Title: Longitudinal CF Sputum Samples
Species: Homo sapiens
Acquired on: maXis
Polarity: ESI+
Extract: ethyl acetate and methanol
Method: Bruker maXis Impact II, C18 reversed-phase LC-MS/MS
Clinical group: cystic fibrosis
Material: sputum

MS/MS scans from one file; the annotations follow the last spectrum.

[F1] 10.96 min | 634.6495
116.080 | 5; 135.118 | 5 C10H15+; 221.007 | 5; 226.216 | 5 C14H28NO+;
266.291 | 7; 267.289 | 4; 268.301 | 100 C18H38N+; 269.307 | 17;
286.313 | 20 C18H40NO+; 287.312 | 6; 305.233 | 4; 350.348 | 5;
366.376 | 6 C24H48NO+; 557.499 | 6; 588.391 | 4; 616.629 | 25;
617.652 | 15; 618.662 | 7; 632.468 | 5
[F2] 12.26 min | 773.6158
184.073 | 100; 185.075 | 7; 195.006 | 4 C5H8O6P+; 283.259 | 8;
311.294 | 7 C20H39O2+; 385.269 | 6; 386.283 | 4; 577.517 | 5;
631.562 | 5; 711.511 | 7; 729.486 | 4; 731.503 | 4;
732.510 | 5; 770.504 | 5; 771.513 | 5; 773.618 | 5
[F3] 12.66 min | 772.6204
164.006 | 6; 184.074 | 100; 185.076 | 15; 283.262 | 8;
385.274 | 4; 628.540 | 4; 630.544 | 4; 631.565 | 4 C41H75O4+;
632.560 | 5; 709.509 | 4; 770.630 | 6; 772.623 | 7 precursor
[F4] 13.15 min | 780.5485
86.098 | 5; 146.983 | 60 C2H5NaO4P+; 184.074 | 100; 361.273 | 10;
387.292 | 5 C25H39O3+; 389.303 | 13 C23H42NaO3+; 575.501 | 23; 576.505 | 10;
577.508 | 4; 597.483 | 53; 598.487 | 23; 599.493 | 9;
721.475 | 59; 722.480 | 26; 723.486 | 8; 724.483 | 5;
778.582 | 4; 780.549 | 95 precursor

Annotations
F1 (634.6495): Ion formula C42H84NO2+; adduct and structure open.
Structure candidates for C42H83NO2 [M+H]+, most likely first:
- N-[(2S,3R)-3-hydroxyoctadecan-2-yl]tetracos-15-enamide, CCCCCCCCC=CCCCCCCCCCCCCCC(=O)NC(C)C(O)CCCCCCCCCCCCCCC (0.10)
- N-[(E,2S,3R)-3-hydroxyoctadec-4-en-2-yl]tetracosanamide, CCCCCCCCCCCCCC=CC(O)C(C)NC(=O)CCCCCCCCCCCCCCCCCCCCCCC (0.05)
- none of these (0.85)
F2 (773.6158): Ion C43H86N2O7P+, likely [M+H]+ of C43H85N2O7P; structure open.
F3 (772.6204): Lipid: PC O-36:2 (C44H86NO7P, [M+H]+).
F4 (780.5485): Ion formula C42H80NNaO8P+; adduct and structure open. Class: Glycerophospholipids. Confidence 0.98.
